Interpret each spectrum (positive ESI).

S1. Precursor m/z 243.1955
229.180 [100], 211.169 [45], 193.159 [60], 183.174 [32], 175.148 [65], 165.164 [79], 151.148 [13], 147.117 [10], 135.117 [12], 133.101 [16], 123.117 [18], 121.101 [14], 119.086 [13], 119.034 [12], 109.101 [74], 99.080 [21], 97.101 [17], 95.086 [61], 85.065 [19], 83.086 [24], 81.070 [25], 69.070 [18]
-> C14H27O3+; most likely C14H26O3 as [M+H]+. No structure assigned. Estimated probability 0.99. Retention time: 1279 s.
Possible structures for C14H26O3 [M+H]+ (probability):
methyl 11-oxotridecanoate, CCC(=O)CCCCCCCCCC(=O)OC, p=0.14
other, p=0.86
Fragment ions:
229.180 C13H25O3+
211.169 C13H23O2+
193.159 C13H21O+
183.174 C12H23O+
175.148 C13H19+
165.164 C12H21+
151.148 C11H19+
147.117 C11H15+
133.101 C10H13+
123.117 C9H15+
121.101 C9H13+
119.086 C9H11+
109.101 C8H13+
99.080 C6H11O+
97.101 C7H13+
95.086 C7H11+
85.065 C5H9O+
83.086 C6H11+
81.070 C6H9+
69.070 C5H9+

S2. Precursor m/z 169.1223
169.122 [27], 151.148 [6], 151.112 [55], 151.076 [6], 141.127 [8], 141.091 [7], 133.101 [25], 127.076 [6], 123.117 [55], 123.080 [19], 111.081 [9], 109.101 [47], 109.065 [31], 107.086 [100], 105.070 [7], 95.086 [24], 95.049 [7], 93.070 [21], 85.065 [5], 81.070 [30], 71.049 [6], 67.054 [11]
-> Ion formula C10H17O2+; adduct and structure open. Estimated probability 1.00. Retention time: 1281 s.
Fragment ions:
169.122 C10H17O2+ precursor
151.112 C10H15O+
141.127 C9H17O+
141.091 C8H13O2+
133.101 C10H13+
127.076 C7H11O2+
123.117 C9H15+
123.080 C8H11O+
111.081 C7H11O+
109.101 C8H13+
109.065 C7H9O+
107.086 C8H11+
105.070 C8H9+
95.086 C7H11+
95.049 C6H7O+
93.070 C7H9+
85.065 C5H9O+
81.070 C6H9+
71.049 C4H7O+
67.054 C5H7+

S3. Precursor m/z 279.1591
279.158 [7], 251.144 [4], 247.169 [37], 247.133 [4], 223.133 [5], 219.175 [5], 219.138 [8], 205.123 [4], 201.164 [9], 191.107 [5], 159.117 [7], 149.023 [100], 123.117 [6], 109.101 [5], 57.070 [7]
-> C16H23O4+; most likely C16H22O4 as [M+H]+. No structure assigned. Estimated probability 1.00. Retention time: 1279 s.
Possible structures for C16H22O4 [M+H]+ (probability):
Dibutyl phthalate, CCCCOC(=O)c1ccccc1C(=O)OCCCC, p=0.30
Diisobutyl phthalate, CC(C)COC(=O)c1ccccc1C(=O)OCC(C)C, p=0.08
Dibutyl terephthalate, CCCCOC(=O)c1ccc(C(=O)OCCCC)cc1, p=0.06
Octyl hydrogen phthalate, CCCCCCCCOC(=O)c1ccccc1C(=O)O, p=0.05
di-sec-butyl phthalate, CCC(C)OC(=O)c1ccccc1C(=O)OC(C)CC, p=0.03
other, p=0.48
Fragment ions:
279.158 C16H23O4+ precursor
247.133 C15H19O3+
223.133 C13H19O3+
219.138 C14H19O2+
205.123 C13H17O2+
201.164 C15H21+
191.107 C12H15O2+
159.117 C12H15+
149.023 C8H5O3+
123.117 C9H15+
109.101 C8H13+
57.070 C4H9+

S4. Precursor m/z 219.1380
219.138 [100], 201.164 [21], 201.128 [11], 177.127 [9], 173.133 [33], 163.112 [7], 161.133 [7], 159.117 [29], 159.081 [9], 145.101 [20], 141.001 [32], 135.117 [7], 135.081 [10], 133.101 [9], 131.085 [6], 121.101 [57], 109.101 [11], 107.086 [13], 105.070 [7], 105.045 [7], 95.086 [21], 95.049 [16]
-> Ion formula C14H19O2+; adduct and structure open. Estimated probability 0.99. Retention time: 1278 s.
Fragment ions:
219.138 C14H19O2+ precursor
201.128 C14H17O+
177.127 C12H17O+
173.133 C13H17+
163.112 C11H15O+
161.133 C12H17+
159.117 C12H15+
159.081 C11H11O+
145.101 C11H13+
135.117 C10H15+
135.081 C9H11O+
133.101 C10H13+
131.085 C10H11+
121.101 C9H13+
109.101 C8H13+
107.086 C8H11+
105.070 C8H9+
95.086 C7H11+
95.049 C6H7O+

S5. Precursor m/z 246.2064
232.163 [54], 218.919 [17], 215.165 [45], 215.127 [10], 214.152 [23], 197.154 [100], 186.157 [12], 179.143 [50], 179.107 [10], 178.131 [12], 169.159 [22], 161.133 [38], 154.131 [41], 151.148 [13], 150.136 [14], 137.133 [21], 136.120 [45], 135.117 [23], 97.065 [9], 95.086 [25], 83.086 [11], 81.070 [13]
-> C13H28NO3+; most likely C13H24O3 as [M+NH4]+. No structure assigned. Estimated probability 0.97. Retention time: 1274 s.
Fragment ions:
215.165 C12H23O3+
197.154 C12H21O2+
179.143 C12H19O+
169.159 C11H21O+
161.133 C12H17+
151.148 C11H19+
137.133 C10H17+
135.117 C10H15+
97.065 C6H9O+
95.086 C7H11+
83.086 C6H11+
81.070 C6H9+

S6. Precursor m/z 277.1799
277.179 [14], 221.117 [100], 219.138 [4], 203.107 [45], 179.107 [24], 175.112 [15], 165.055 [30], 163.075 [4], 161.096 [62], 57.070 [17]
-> Ion formula C17H25O3+; adduct and structure open. Estimated probability 1.00. Retention time: 1278 s.
Fragment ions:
277.179 C17H25O3+ precursor
221.117 C13H17O3+
219.138 C14H19O2+
203.107 C13H15O2+
179.107 C11H15O2+
175.112 C12H15O+
165.055 C9H9O3+
163.075 C10H11O2+
161.096 C11H13O+
57.070 C4H9+

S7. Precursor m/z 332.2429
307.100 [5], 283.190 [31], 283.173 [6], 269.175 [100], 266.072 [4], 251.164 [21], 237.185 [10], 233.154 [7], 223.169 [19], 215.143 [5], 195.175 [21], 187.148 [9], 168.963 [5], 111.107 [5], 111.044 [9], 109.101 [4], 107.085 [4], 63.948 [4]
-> C17H34NO5+; most likely C17H30O5 as [M+NH4]+. No structure assigned. Estimated probability 0.94. Retention time: 1282 s.
Fragment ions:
283.190 C16H27O4+
269.175 C15H25O4+
251.164 C15H23O3+
237.185 C15H25O2+
233.154 C15H21O2+
223.169 C14H23O2+
215.143 C15H19O+
195.175 C13H23O+
187.148 C14H19+
111.044 C6H7O2+
109.101 C8H13+
107.085 C8H11+

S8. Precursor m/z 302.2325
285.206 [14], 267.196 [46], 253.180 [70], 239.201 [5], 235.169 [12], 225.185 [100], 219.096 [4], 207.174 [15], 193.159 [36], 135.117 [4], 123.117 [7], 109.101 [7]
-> Ion formula C16H32NO4+; adduct and structure open. Estimated probability 1.00. Retention time: 1283 s.
Fragment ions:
285.206 C16H29O4+
267.196 C16H27O3+
253.180 C15H25O3+
239.201 C15H27O2+
235.169 C15H23O2+
225.185 C14H25O2+
207.174 C14H23O+
193.159 C13H21O+
135.117 C10H15+
123.117 C9H15+
109.101 C8H13+

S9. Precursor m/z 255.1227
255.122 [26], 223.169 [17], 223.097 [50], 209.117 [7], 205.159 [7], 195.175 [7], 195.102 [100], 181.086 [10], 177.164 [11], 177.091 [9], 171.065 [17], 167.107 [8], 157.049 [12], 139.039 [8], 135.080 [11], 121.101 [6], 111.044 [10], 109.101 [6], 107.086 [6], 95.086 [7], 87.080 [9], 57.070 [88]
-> C13H19O5+; most likely C13H18O5 as [M+H]+. No structure assigned. Estimated probability 0.93. Retention time: 1282 s.
Fragment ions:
255.122 C13H19O5+ precursor
223.097 C12H15O4+
209.117 C12H17O3+
195.102 C11H15O3+
181.086 C10H13O3+
177.091 C11H13O2+
171.065 C8H11O4+
167.107 C10H15O2+
157.049 C7H9O4+
139.039 C7H7O3+
135.080 C9H11O+
121.101 C9H13+
111.044 C6H7O2+
109.101 C8H13+
107.086 C8H11+
95.086 C7H11+
87.080 C5H11O+
57.070 C4H9+

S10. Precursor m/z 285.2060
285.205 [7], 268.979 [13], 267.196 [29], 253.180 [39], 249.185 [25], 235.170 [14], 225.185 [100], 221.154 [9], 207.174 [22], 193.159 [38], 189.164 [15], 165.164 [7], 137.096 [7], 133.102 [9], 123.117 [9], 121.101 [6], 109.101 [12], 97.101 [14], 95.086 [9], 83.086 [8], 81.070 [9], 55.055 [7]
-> C16H29O4+; most likely C16H28O4 as [M+H]+. No structure assigned. Estimated probability 0.71. Retention time: 1281 s.
Fragment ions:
285.205 C16H29O4+ precursor
267.196 C16H27O3+
253.180 C15H25O3+
249.185 C16H25O2+
235.170 C15H23O2+
225.185 C14H25O2+
221.154 C14H21O2+
207.174 C14H23O+
193.159 C13H21O+
189.164 C14H21+
165.164 C12H21+
137.096 C9H13O+
133.102 C10H13+
123.117 C9H15+
121.101 C9H13+
109.101 C8H13+
97.101 C7H13+
95.086 C7H11+
83.086 C6H11+
81.070 C6H9+
55.055 C4H7+

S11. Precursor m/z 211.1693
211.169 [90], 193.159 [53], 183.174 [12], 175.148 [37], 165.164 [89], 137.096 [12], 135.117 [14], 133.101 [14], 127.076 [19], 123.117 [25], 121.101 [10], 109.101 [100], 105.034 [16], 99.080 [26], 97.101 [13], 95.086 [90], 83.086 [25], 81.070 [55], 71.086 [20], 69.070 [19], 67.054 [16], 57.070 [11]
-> Ion formula C13H23O2+; adduct and structure open. Estimated probability 1.00. Retention time: 1275 s.
Fragment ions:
211.169 C13H23O2+ precursor
193.159 C13H21O+
183.174 C12H23O+
175.148 C13H19+
165.164 C12H21+
137.096 C9H13O+
135.117 C10H15+
133.101 C10H13+
127.076 C7H11O2+
123.117 C9H15+
121.101 C9H13+
109.101 C8H13+
99.080 C6H11O+
97.101 C7H13+
95.086 C7H11+
83.086 C6H11+
81.070 C6H9+
71.086 C5H11+
69.070 C5H9+
67.054 C5H7+
57.070 C4H9+

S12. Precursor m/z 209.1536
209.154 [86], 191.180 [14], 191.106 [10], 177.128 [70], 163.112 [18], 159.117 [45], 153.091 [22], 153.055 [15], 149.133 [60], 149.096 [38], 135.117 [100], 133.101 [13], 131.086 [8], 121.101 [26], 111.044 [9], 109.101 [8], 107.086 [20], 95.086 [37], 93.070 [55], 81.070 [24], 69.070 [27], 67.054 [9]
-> Ion formula C13H21O2+; adduct and structure open. May be an in-source fragment. Estimated probability 1.00. Retention time: 1276 s.
Fragment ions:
209.154 C13H21O2+ precursor
177.128 C12H17O+
163.112 C11H15O+
159.117 C12H15+
153.091 C9H13O2+
149.133 C11H17+
149.096 C10H13O+
135.117 C10H15+
133.101 C10H13+
131.086 C10H11+
121.101 C9H13+
111.044 C6H7O2+
109.101 C8H13+
107.086 C8H11+
95.086 C7H11+
93.070 C7H9+
81.070 C6H9+
69.070 C5H9+
67.054 C5H7+

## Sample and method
Source given for the study: environmental samples
Sample metadata: extract: PPL solid-phase extraction; method: laboratory 24; material: algae extract 5% in marine DOM
Project: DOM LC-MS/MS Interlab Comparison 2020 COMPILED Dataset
